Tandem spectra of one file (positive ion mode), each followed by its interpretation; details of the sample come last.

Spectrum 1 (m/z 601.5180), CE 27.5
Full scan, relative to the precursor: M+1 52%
95.0854, 10000 = C7H11+
81.0699, 9517 = C6H9+
601.5185, 8589 = C39H69O4+ precursor
67.0544, 5757 = C5H7+
109.1011, 5615 = C8H13+
69.0700, 4861 = C5H9+
83.0854, 4788 = C6H11+
121.1010, 3926 = C9H13+
97.1011, 3608 = C7H13+
123.1168, 3486 = C9H15+
135.1166, 3484 = C10H15+
93.0698, 2554 = C7H9+
107.0855, 2153 = C8H11+
263.2364, 2056 = C18H31O+
149.1322, 1870 = C11H17+
137.1322, 1703 = C10H17+
111.1166, 1626 = C8H15+
79.0542, 1602 = C6H7+
57.0702, 1593 = C4H9+
55.0546, 1473 = C4H7+
265.2524, 1236 = C18H33O+
163.1473, 1162 = C12H19+
133.1011, 1036 = C10H13+
147.1165, 1019 = C11H15+
71.0855, 885 = C5H11+
545.4931, 850 = C36H65O3+
161.1327, 818 = C12H17+
151.1477, 789 = C11H19+
119.0853, 775 = C9H11+
247.2417, 743 = C18H31+
175.1483, 718 = C13H19+
245.2262, 676 = C18H29+
177.1636, 588 = C13H21+
105.0698, 583 = C8H9+
91.0541, 582 = C7H7+
165.1639, 581 = C12H21+
Composition C39H69O4+; not identified further. Class: Glycerolipids. Estimated probability 0.99. Retention 1451 s.

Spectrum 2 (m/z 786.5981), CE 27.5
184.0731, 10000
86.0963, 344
Composition C44H85NO8P+; not identified further. Estimated probability 1.00. Retention 1451 s.

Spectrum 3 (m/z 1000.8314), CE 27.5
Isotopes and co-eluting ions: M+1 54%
81.0699, 10000 = C6H9+
95.0854, 8818 = C7H11+
67.0544, 6772 = C5H7+
93.0698, 6621 = C7H9+
119.0853, 6445 = C9H11+
91.0542, 6431 = C7H7+
105.0699, 5762 = C8H9+
109.1010, 5322 = C8H13+
131.0855, 5078 = C10H11+
57.0702, 5044 = C4H9+
133.1010, 5029 = C10H13+
121.1011, 4758 = C9H13+
107.0854, 4451 = C8H11+
71.0855, 4399 = C5H11+
655.5625, 4326
79.0542, 4009 = C6H7+
145.1010, 3867 = C11H13+
117.0698, 3547 = C9H9+
83.0855, 3530 = C6H11+
85.1011, 3306 = C6H13+
69.0700, 3201 = C5H9+
147.1167, 3010 = C11H15+
97.1012, 2864 = C7H13+
123.1170, 2668 = C9H15+
88.1120, 2605
171.1166, 2539 = C13H15+
203.1793, 2532 = C15H23+
135.1167, 2382 = C10H15+
159.1168, 2382 = C12H15+
651.5308, 2217
341.3054, 2158 = C21H41O3+
118.1223, 2152
201.1633, 2150 = C15H21+
143.0855, 2101 = C11H11+
173.1324, 2054 = C13H17+
157.1006, 2015 = C12H13+
Composition C65H110NO6+; not identified further. Class: Glycerolipids. Estimated probability 0.98. Retention 1451 s.

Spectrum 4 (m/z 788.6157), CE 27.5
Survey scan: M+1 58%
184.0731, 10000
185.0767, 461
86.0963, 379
C44H87NO8P+; most likely C44H86NO8P as [M+H]+. No structure assigned. Class: Glycerophospholipids. Estimated probability 0.99. Retention 1452 s.

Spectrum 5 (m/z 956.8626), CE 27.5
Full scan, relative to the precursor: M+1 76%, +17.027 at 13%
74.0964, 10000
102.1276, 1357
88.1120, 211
Composition C61H114NO6+; not identified further. Class: Glycerolipids. Estimated probability 0.99. Retention 1452 s.

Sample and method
Instrument: Thermo Q Exactive Orbitrap
Method: positive mode
Run type: pooled QC
Run details: chromatography: Reversed phase; Imtakt Cadenza CD-C18 (150 x 2.1mm, 3um); sample source: Heart; genotype: CHCHD10 S55L Het; material: Heart
Project: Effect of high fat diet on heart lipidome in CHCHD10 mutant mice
